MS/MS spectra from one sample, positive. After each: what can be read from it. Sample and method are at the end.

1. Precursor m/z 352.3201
# Vs (> 50 %)
335.293 [C22H39O2+ (loss of NH3)]; 352.321 [precursor]
# M (5–20 %)
74.098; 317.280
# W (≤ 5 %)
81.071; 95.086 [C7H11+]; 109.101 [C8H13+]; 123.118; 137.133 [C10H17+]; 237.177
Which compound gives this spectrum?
Composition C22H42NO2+; not identified further. Observed at 122 s.

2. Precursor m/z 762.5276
# Vs (> 50 %)
309.241 [C19H33O3+]; 339.289 [C21H39O3+]
# S (20–50 %)
745.503 [C40H74O10P+ (loss of NH3)]
# M (5–20 %)
184.073 [C5H15NO4P+]; 573.498 [C34H70O4P+]; 603.525; 727.497; 744.540
# W (≤ 5 %)
709.484; 727.477
What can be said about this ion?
Ion C40H77NO10P+, likely [M+NH4]+ of C40H73O10P; structure open. Likely class: Glycerophospholipids. Observed at 300 s.

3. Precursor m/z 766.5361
# Vs (> 50 %)
766.527
# M (5–20 %)
413.261; 625.518 [C41H69O4+]; 748.507 [C43H73O8P+•]
# W (≤ 5 %)
184.070; 291.233 [C19H31O2+]; 413.284 [C30H37O+]; 705.459; 707.397; 707.431
What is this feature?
The ion is best explained as C43H77NO8P+. Observed at 300 s.

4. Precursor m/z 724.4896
# Vs (> 50 %)
724.492 [precursor]
# M (5–20 %)
541.419; 665.418 [C35H63NaO8P+ (loss of C3H9N)]
# W (≤ 5 %)
184.074; 514.468; 519.444; 535.477 [C37H61NO+•]; 638.448 [C34H66NNaO6P+ (loss of C4H6O2)]; 697.525; 707.485 [C38H71NNaO7P+•]
What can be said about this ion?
Ion C38H72NNaO8P+, likely [M+Na]+ of C38H72NO8P; structure open. Likely class: Glycerophospholipids. Observed at 305 s.

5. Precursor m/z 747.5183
# Vs (> 50 %)
747.529
# S (20–50 %)
311.258 [C19H35O3+]; 339.291 [C21H39O3+]
# M (5–20 %)
184.075
# W (≤ 5 %)
313.270; 575.492; 575.518; 606.534; 729.476; 729.512
Best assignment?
Ion C40H76O10P+, likely [M+H]+ of C40H75O10P; structure open. Likely class: Glycerophospholipids. Observed at 309 s.

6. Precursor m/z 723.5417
# Vs (> 50 %)
723.541 [precursor]
# S (20–50 %)
664.467 [C36H68NNaO6P+ (loss of C3H9N)]
# M (5–20 %)
540.475
Best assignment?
Ion C39H77N2NaO6P+, likely [M+Na]+ of C39H77N2O6P; structure open. Likely class: Sphingolipids. Observed at 317 s.

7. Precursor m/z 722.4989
# Vs (> 50 %)
722.510
# S (20–50 %)
537.488 [C34H65O4+]
# M (5–20 %)
184.072
# W (≤ 5 %)
313.264; 550.484 [C34H64NO4+]; 550.502; 581.467 [C35H66O4P+]; 663.440; 705.486; 705.513
Identity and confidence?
phosphatidylserine; PS 31:0; C37H72NO10P; [M+H]+. Observed at 320 s.

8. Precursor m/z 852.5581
# Vs (> 50 %)
575.504 [C37H67O4+]
# S (20–50 %)
852.560 [precursor]
# M (5–20 %)
835.535 [C43H80O13P+ (loss of NH3)]
# W (≤ 5 %)
834.599
What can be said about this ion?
phosphatidylinositol; PI 34:2; C43H79O13P; [M+NH4]+. Observed at 321 s.

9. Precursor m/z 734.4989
# Vs (> 50 %)
549.486 [C35H65O4+]
# S (20–50 %)
339.288 [C21H39O3+]
# W (≤ 5 %)
184.072; 311.257; 313.271; 575.498
Identity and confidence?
Level 3: PS 32:1 | C38H72NO10P | [M+H]+. Only the total of carbons and double bonds is known. Observed at 322 s.

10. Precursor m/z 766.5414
# Vs (> 50 %)
766.534 [precursor]
# M (5–20 %)
184.073 [C5H15NO4P+]; 625.518 [C41H69O4+]
# W (≤ 5 %)
339.286; 341.244 [C16H38O5P+]; 341.302; 583.445; 707.410; 708.546; 764.082
Identity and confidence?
Composition C43H77NO8P+; not identified further. Likely class: Glycerophospholipids. Observed at 323 s.

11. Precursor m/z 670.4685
# Vs (> 50 %)
653.441 [C40H61O7+ (loss of NH3)]; 670.471 [precursor]
# M (5–20 %)
119.085 [C9H11+]; 533.350
# W (≤ 5 %)
267.264; 385.308 [C26H41O2+]; 413.327; 519.366; 533.398 [C36H53O3+]
Which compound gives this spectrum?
Tentative composition C40H64NO7+. Observed at 327 s.

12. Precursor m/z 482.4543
# Vs (> 50 %)
464.444 [C30H58NO2+ (loss of H2O)]
# S (20–50 %)
236.237 [C16H30N+]; 264.269 [C18H34N+]
# M (5–20 %)
446.434 [C30H56NO+ (loss of 2 H2O)]; 465.391; 482.458 [precursor]
# W (≤ 5 %)
252.264; 254.247 [C16H32NO+]; 282.279 [C18H36NO+]; 434.439
What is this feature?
Level 3: Cer 30:1;O2 | C30H59NO3 | [M+H]+. Observed at 329 s.

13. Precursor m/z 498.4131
# Vs (> 50 %)
165.089; 463.378 [C29H51O4+ (loss of H2O + NH3)]
# S (20–50 %)
211.096 [C11H15O4+]; 498.415 [precursor]
# M (5–20 %)
193.085 [C11H13O3+]
# W (≤ 5 %)
137.096; 372.977; 481.386
What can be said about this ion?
Ion C29H56NO5+, likely [M+NH4]+ of C29H52O5; structure open. Observed at 329 s.

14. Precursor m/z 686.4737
# Vs (> 50 %)
545.453; 686.479 [precursor]
# S (20–50 %)
391.285 [C24H39O4+]
# M (5–20 %)
149.023 [C8H5O3+]; 279.160 [C16H23O4+]
# W (≤ 5 %)
184.073; 205.081; 261.155; 545.506; 627.437
Identity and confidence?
Fragments are those of a phosphatidylethanolamine. Mass fits PE 32:3, C37H68NO8P, as [M+H]+. Sum composition; the individual chains are not resolved. Observed at 332 s.

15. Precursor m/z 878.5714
# Vs (> 50 %)
601.518 [C39H69O4+]; 878.569 [precursor]
# M (5–20 %)
536.503 [C34H66NO3+]; 860.610; 861.550 [C45H82O13P+ (loss of NH3)]
# W (≤ 5 %)
184.072; 518.492
What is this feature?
Lipid: PI 36:3 (C45H81O13P, [M+NH4]+). Only the total of carbons and double bonds is known. Observed at 336 s.

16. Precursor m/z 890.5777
# Vs (> 50 %)
613.519 [C40H69O4+]
# S (20–50 %)
873.548 [C46H82O13P+ (loss of NH3)]; 890.579 [precursor]
# M (5–20 %)
385.274 [C25H37O3+]; 391.320 [C25H43O3+]
# W (≤ 5 %)
327.288
What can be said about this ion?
Fragments are those of a phosphatidylinositol. Mass fits PI 37:4, C46H81O13P, as [M+NH4]+. Observed at 339 s.

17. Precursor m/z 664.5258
# Vs (> 50 %)
664.524 [precursor]
# S (20–50 %)
184.073 [C5H15NO4P+]; 549.492
# M (5–20 %)
523.460
# W (≤ 5 %)
286.246; 521.450; 522.458; 647.463; 662.381
Annotation?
Lipid: PC O-28:0 (C36H74NO7P, [M+H]+). Observed at 339 s.

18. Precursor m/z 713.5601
# Vs (> 50 %)
713.554 [precursor]
# S (20–50 %)
572.473; 654.483 [C35H70NNaO6P+ (loss of C3H9N)]
# M (5–20 %)
530.488
# W (≤ 5 %)
146.983; 285.241; 286.244; 508.508; 571.472
Which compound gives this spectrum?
[M+Na]+ of SM 33:0;O2, C38H79N2O6P. Observed at 344 s.

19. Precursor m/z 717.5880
# Vs (> 50 %)
717.588 [precursor]
# S (20–50 %)
184.073 [C5H15NO4P+]
# M (5–20 %)
699.577 [C40H80N2O5P+ (loss of H2O)]
# W (≤ 5 %)
125.000; 185.074; 709.579
Identity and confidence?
sphingomyelin; SM 35:1;O2; C40H81N2O6P; [M+H]+. Observed at 345 s.

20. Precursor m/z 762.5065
# Vs (> 50 %)
621.487 [C41H65O4+]; 762.508 [precursor]
# S (20–50 %)
704.578
# M (5–20 %)
184.073 [C5H15NO4P+]
# W (≤ 5 %)
577.516; 703.571
Annotation?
Composition C43H73NO8P+; not identified further. Likely class: Glycerophospholipids. Observed at 346 s.

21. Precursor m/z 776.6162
# Vs (> 50 %)
718.538 [C39H77NO8P+ (loss of C4H10)]
# M (5–20 %)
184.072; 339.288 [C21H39O3+]; 340.291
Annotation?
[M+H]+ of PC 35:0, C43H86NO8P. Observed at 348 s.

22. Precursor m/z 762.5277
# Vs (> 50 %)
577.518 [C37H69O4+]; 762.525 [precursor]
# M (5–20 %)
621.484 [C34H70O7P+]
What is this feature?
Composition C40H77NO10P+; not identified further. Likely class: Glycerophospholipids. Observed at 355 s.

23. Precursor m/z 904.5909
# Vs (> 50 %)
627.533 [C41H71O4+]
# M (5–20 %)
887.566 [C47H84O13P+ (loss of NH3)]; 904.592 [precursor]
# W (≤ 5 %)
339.287; 341.304
What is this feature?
Ion C47H87NO13P+, likely [M+NH4]+ of C47H83O13P; structure open. Likely class: Glycerophospholipids. Observed at 357 s.

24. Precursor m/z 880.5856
# Vs (> 50 %)
603.534 [C39H71O4+]
# S (20–50 %)
880.587 [precursor]
# M (5–20 %)
863.564 [C45H84O13P+ (loss of NH3)]
# W (≤ 5 %)
184.074
Annotation?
Ion C45H87NO13P+, likely [M+NH4]+ of C45H83O13P; structure open. Likely class: Glycerophospholipids. Observed at 359 s.

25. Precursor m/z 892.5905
# Vs (> 50 %)
615.530
# S (20–50 %)
892.594 [precursor]
# M (5–20 %)
391.323; 875.566 [C46H84O13P+ (loss of NH3)]
# W (≤ 5 %)
327.292; 385.269; 387.289 [C25H39O3+]; 393.340
Which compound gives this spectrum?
[M+NH4]+ of PI 37:3, C46H83O13P (rule-based lipid annotation). Observed at 359 s.

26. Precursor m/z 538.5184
# Vs (> 50 %)
264.270 [C18H34N+]; 520.509 [C34H66NO2+ (loss of H2O)]
# M (5–20 %)
252.270 [C17H34N+]; 282.275; 502.496 [C34H64NO+ (loss of 2 H2O)]; 538.521 [precursor]
# W (≤ 5 %)
256.259; 283.055; 490.497
What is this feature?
Ion C34H68NO3+, likely [M+H]+ of C34H67NO3; structure open. Likely class: Sphingolipids. Observed at 370 s.

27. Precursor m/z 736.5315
# Vs (> 50 %)
184.073 [C5H15NO4P+]; 185.076
# S (20–50 %)
186.078
# M (5–20 %)
125.000 [C2H6O4P+]; 734.224
# W (≤ 5 %)
86.098; 497.344; 498.346
Identity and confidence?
Level 3: PC O-34:6 | C42H74NO7P | [M+H]+. Observed at 391 s.

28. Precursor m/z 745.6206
# Vs (> 50 %)
745.621 [precursor]
# S (20–50 %)
184.073 [C5H15NO4P+]; 604.530
# M (5–20 %)
602.524; 603.525
# W (≤ 5 %)
313.273; 314.275; 315.282
Annotation?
Fragments are those of a sphingomyelin. Mass fits SM 37:1;O2, C42H85N2O6P, as [M+H]+. Sum composition; the individual chains are not resolved. Observed at 403 s.

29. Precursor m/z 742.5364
# Vs (> 50 %)
601.518 [C39H69O4+]
# S (20–50 %)
742.537 [precursor]
# M (5–20 %)
313.274 [C19H37O3+]
# W (≤ 5 %)
341.305
What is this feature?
Level 3: PE 36:3 | C41H76NO8P | [M+H]+. Sum composition; the individual chains are not resolved. Observed at 409 s.

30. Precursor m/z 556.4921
# Vs (> 50 %)
285.243 [C17H33O3+]; 311.258 [C19H35O3+]; 521.457 [C33H61O4+ (loss of H2O + NH3)]
# S (20–50 %)
556.495 [precursor]
# M (5–20 %)
257.211 [C15H29O3+]; 339.290 [C21H39O3+]; 539.469 [C33H63O5+ (loss of NH3)]
# W (≤ 5 %)
283.227; 313.273 [C19H37O3+]
Best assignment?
diacylglycerol; DG 30:1; C33H62O5; [M+NH4]+. Observed at 411 s.

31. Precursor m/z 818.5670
# Vs (> 50 %)
677.551 [C45H73O4+]; 818.574 [precursor]
# S (20–50 %)
760.587
# W (≤ 5 %)
184.073; 391.320
What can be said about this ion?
Lipid: PE 42:7 (C47H80NO8P, [M+H]+). Sum composition; the individual chains are not resolved. Observed at 412 s.

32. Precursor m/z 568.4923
# Vs (> 50 %)
299.258 [C18H35O3+]; 533.452; 568.495 [precursor]
# S (20–50 %)
297.245 [C21H31N+•]; 309.240; 311.258 [C19H35O3+]; 325.275 [C20H37O3+]
# M (5–20 %)
269.210 [C16H29O3+]; 285.244 [C17H33O3+]; 339.290 [C21H39O3+]
Identity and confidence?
Composition C34H66NO5+; not identified further. Likely class: Glycerolipids. Observed at 413 s.

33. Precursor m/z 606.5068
# Vs (> 50 %)
337.272 [C21H37O3+]; 339.288 [C21H39O3+]; 571.470 [C37H63O4+ (loss of H2O + NH3)]; 606.508 [precursor]
# S (20–50 %)
309.243 [C19H33O3+]; 589.485 [C37H65O5+ (loss of NH3)]
# M (5–20 %)
233.192; 285.242 [C17H33O3+]; 311.258 [C19H35O3+]; 335.260
Annotation?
[M+NH4]+ of DG 34:4, C37H64O5 (rule-based lipid annotation). Observed at 421 s.

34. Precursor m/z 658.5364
# Vs (> 50 %)
313.273 [C19H37O3+]; 658.542 [precursor]
# S (20–50 %)
311.256 [C19H35O3+]; 641.513 [C41H69O5+ (loss of NH3)]
# M (5–20 %)
337.273 [C21H37O3+]; 339.289 [C21H39O3+]; 385.275 [C25H37O3+]; 387.290 [C25H39O3+]; 623.504 [C41H67O4+ (loss of H2O + NH3)]
# W (≤ 5 %)
363.293
Best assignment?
Fragments are those of a diacylglycerol. Mass fits DG 38:6, C41H68O5, as [M+NH4]+. Only the total of carbons and double bonds is known. Observed at 442 s.

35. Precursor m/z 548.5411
# Vs (> 50 %)
264.268 [C18H34N+]; 548.540 [precursor]
# M (5–20 %)
236.236 [C16H30N+]; 252.268 [C17H34N+]; 282.278 [C18H36NO+]; 530.526 [C36H68NO+ (loss of H2O)]
# W (≤ 5 %)
284.295; 518.532 [C35H68NO+ (loss of CH2O)]
Which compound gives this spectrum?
[M+H-H2O]+ of Cer 18:1;O2/18:0, C36H71NO3 (rule-based lipid annotation). Double-bond positions are not determined. Observed at 446 s.

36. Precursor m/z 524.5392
# Vs (> 50 %)
524.540 [precursor]
# S (20–50 %)
268.299 [C18H38N+]; 506.527 [C34H68NO+ (loss of H2O)]
# M (5–20 %)
256.263 [C16H34NO+]; 286.310 [C18H40NO+]
# W (≤ 5 %)
240.269
Which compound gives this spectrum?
Ion C34H70NO2+, likely [M+H]+ of C34H69NO2; structure open. Observed at 449 s.
Structure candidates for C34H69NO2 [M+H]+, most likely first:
N-[(2S,3R)-3-hydroxyoctadecan-2-yl]hexadecanamide, CCCCCCCCCCCCCCCC(=O)NC(C)C(O)CCCCCCCCCCCCCCC, p=0.30
something else, p=0.70

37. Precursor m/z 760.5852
# Vs (> 50 %)
619.566 [C40H75O4+]; 760.585 [precursor]
# M (5–20 %)
184.073 [C5H15NO4P+]
Best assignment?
Composition C42H83NO8P+; not identified further. Likely class: Glycerophospholipids. Observed at 453 s.

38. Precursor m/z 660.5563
# Vs (> 50 %)
339.290 [C21H39O3+]; 660.556 [precursor]
# S (20–50 %)
337.274 [C21H37O3+]; 361.275 [C23H37O3+]; 625.519 [C41H69O4+ (loss of H2O + NH3)]; 643.530 [C41H71O5+ (loss of NH3)]
# M (5–20 %)
203.179 [C15H23+]; 269.227 [C20H29+]; 287.238 [C20H31O+]; 363.289 [C23H39O3+]
Annotation?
diacylglycerol; DG 38:5; C41H70O5; [M+NH4]+. Sum composition; the individual chains are not resolved. Observed at 455 s.

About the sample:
Organism: Homo sapiens
Strain: HuH-7_Lok
Treatment: BSA-oleate
Medium: delipidated serum DMEM
Dose: 200 µM oleate for 24 h
Material: HuH-7_Lok liver cell line cells
Genotype: TM6SF2 knockdown (shRNA)
Study: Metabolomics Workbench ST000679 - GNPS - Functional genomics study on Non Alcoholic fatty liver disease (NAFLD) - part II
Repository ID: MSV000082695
